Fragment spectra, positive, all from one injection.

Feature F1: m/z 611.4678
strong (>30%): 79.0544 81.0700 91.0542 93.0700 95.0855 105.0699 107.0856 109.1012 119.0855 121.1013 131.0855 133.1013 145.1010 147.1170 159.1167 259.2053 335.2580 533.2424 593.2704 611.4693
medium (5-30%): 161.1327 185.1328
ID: Main product ions: 95.0855 C7H11+, 93.0700 C7H9+, 81.0700 C6H9+. The ion is C39H63O5+. (p = 0.99). RT 14.4 min.

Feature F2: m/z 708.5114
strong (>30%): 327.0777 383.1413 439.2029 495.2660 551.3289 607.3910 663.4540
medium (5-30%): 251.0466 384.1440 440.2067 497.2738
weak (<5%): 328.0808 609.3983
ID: Not annotated. RT 14.5 min.

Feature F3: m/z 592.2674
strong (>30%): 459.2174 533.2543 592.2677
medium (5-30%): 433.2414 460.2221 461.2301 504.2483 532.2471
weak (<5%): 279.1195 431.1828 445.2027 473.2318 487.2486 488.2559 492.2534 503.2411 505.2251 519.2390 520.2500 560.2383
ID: Unassigned. RT 14.7 min.

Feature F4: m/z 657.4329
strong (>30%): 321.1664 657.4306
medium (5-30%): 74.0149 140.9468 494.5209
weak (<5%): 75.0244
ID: No confident match or formula. RT 14.7 min.

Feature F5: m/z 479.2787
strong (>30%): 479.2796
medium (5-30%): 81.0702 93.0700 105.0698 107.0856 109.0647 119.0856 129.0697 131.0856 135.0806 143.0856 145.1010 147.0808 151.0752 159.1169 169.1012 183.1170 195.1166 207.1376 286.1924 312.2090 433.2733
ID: Fragment formulas: 433.2733 C29H37O3+, 109.0647 C7H9O+. The ion is C30H39O5+. (p = 0.98). RT 14.8 min.

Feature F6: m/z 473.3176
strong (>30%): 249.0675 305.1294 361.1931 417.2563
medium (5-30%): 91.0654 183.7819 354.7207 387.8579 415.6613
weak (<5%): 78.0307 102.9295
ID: Fragment formulas: 417.2563 C25H38O3P+, 361.1931 C21H30O3P+, 305.1294 C17H22O3P+, 249.0675 C13H14O3P+. Likely formula C29H45O3P ([M+H]+, ion C29H46O3P+). Likely class: Benzene and substituted derivatives. (p = 0.90). RT 14.9 min.
Ranked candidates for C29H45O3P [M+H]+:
  CC(C)(C)c1ccc(OP(C)(=O)Oc2ccc(C(C)(C)C)cc2C(C)(C)C)c(C(C)(C)C)c1: 0.25
  bis(2,4-ditert-butylphenyl) methyl phosphite, COP(Oc1ccc(C(C)(C)C)cc1C(C)(C)C)Oc1ccc(C(C)(C)C)cc1C(C)(C)C: 0.14
  Cc1cc(C(C)(C)C)c(OP(O)Oc2ccc(C(C)(C)C)cc2C(C)(C)C)c(C(C)(C)C)c1: 0.11
  something else: 0.50

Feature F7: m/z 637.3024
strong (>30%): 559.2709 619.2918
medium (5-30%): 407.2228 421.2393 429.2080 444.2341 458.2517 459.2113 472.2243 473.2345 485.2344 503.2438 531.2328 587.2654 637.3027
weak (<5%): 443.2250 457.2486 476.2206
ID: Main product ions: 619.2918 C37H39N4O5+, 587.2654 C36H35N4O4+, 559.2709 C35H35N4O3+. Likely formula C37H40N4O6 ([M+H]+, ion C37H41N4O6+). Likely class: Tetrapyrroles and derivatives. (p = 0.96). RT 14.9 min.

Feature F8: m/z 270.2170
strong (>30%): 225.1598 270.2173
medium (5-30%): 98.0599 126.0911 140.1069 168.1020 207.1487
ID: Assigned ions: 225.1598 C12H21N2O2+, 207.1487 C12H19N2O+, 168.1020 C9H14NO2+, 140.1069 C8H14NO+, 126.0911 C7H12NO+, 98.0599 C5H8NO+. Likely formula C14H27N3O2 ([M+H]+, ion C14H28N3O2+). (p = 0.90). RT 15.0 min.

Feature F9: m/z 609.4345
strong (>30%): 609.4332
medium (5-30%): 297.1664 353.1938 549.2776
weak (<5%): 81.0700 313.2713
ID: No confident match or formula. RT 15.1 min.

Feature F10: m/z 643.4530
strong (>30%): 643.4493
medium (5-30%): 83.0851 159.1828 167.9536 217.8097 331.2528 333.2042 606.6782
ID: Not annotated. RT 15.1 min.

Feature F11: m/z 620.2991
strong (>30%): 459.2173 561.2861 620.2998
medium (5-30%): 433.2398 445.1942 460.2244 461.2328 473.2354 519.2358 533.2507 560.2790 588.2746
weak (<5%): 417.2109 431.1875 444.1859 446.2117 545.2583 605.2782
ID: Unassigned. RT 15.2 min.

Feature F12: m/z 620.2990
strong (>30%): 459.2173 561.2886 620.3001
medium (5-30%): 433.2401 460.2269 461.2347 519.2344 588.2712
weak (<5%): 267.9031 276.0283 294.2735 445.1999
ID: Not annotated. RT 15.3 min.

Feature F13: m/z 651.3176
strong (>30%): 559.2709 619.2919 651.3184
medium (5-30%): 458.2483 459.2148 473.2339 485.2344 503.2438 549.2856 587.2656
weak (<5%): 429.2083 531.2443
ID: Main product ions: 619.2919 C37H39N4O5+, 587.2656 C36H35N4O4+, 559.2709 C35H35N4O3+, 549.2856 C34H37N4O3+, 458.2483 C33H32NO+, 429.2083 C29H25N4+. Likely formula C38H42N4O6 ([M+H]+, ion C38H43N4O6+). Likely class: Tetrapyrroles and derivatives. (p = 0.97). RT 15.3 min.

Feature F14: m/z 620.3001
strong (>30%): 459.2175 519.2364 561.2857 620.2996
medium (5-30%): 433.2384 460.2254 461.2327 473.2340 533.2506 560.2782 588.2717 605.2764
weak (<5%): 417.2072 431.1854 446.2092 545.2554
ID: Not annotated. RT 15.4 min.

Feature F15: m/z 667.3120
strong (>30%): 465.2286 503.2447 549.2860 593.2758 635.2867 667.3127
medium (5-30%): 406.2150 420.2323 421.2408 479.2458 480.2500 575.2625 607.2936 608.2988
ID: Main product ions: 635.2867 C37H39N4O6+, 593.2758 C35H37N4O5+, 480.2500 C27H34N3O5+. Likely formula C38H42N4O7 ([M+H]+, ion C38H43N4O7+). Likely class: Tetrapyrroles and derivatives. (p = 0.94). RT 15.4 min.
Ranked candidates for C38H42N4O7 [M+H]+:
  COC(=O)CCC1=C(C)c2cc3[nH]c(cc4nc(cc5[nH]c(cc1n2)c(C)c5CCC(=O)OC)C(CCC(=O)OC)=C4C)c(C)c3C(C)=O: 0.27
  C=Cc1c2[nH]c(c1C)C=C1N=C(C(=C(O)C(=O)OC)C3=NC(=CC4=NC(=C2)C(C)=C4CC)C(C)=C3C(=O)OC)C(CCC(=O)OCC)C1C: 0.13
  CCC1=C(C)C2=NC1=CC1=C(C)C3=C(O)C(C)(C(=O)OC)C(=C4NC(=CC5=NC(=C2)C(CC(=O)OC)=C5C)C(C)C4CCC(=O)OC)C3=N1: 0.07
  C=Cc1c(C)c2cc3nc(c4c5nc(cc6[nH]c(cc1[nH]2)c(C)c6CC)C(C)=C5C(=O)OC4(O)C(=O)OCC)C(CCC(=O)OCC)C3C: 0.04
  COC(=O)CCC1=C(C)C2=NC1=Cc1[nH]c(c(=C(C)O)c1C)=CC1=NC(=CC3=NC(=C2)C(C)=C3CCC(=O)OC)C(CCC(=O)OC)=C1C: 0.04
  something else: 0.45

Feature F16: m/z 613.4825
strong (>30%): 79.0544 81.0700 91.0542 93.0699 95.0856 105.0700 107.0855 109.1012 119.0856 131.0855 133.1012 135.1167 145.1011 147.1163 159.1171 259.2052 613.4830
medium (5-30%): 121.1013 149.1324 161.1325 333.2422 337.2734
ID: Likely formula C39H64O5 ([M+H]+, ion C39H65O5+). (p = 0.94). RT 15.4 min.

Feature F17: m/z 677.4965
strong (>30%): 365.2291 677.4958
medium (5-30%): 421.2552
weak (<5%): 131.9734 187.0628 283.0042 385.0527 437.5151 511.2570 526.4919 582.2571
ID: Unassigned. RT 15.5 min.

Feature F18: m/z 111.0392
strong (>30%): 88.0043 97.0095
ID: No confident match or formula. RT 15.5 min.

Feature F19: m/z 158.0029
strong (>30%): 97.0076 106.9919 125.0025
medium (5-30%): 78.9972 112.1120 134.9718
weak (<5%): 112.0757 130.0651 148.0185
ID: No annotation. RT 15.6 min.

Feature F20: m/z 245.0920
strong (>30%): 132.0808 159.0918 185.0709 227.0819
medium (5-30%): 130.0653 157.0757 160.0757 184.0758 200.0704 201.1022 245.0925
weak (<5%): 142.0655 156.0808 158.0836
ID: Fragment formulas: 227.0819 C13H11N2O2+, 185.0709 C11H9N2O+, 159.0918 C10H11N2+, 132.0808 C9H10N+. The ion is C13H13N2O3+. (p = 1.00). RT 15.6 min.

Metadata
Organism or sample type: Solanum lycopersicum
MS platform: Q Exactive
Method: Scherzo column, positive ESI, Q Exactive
Material: Leaves
Extract: methanol-water (1:1)
Dataset: Tomato Endophyte Positive Mode
Keywords: Tomato, Endophyte
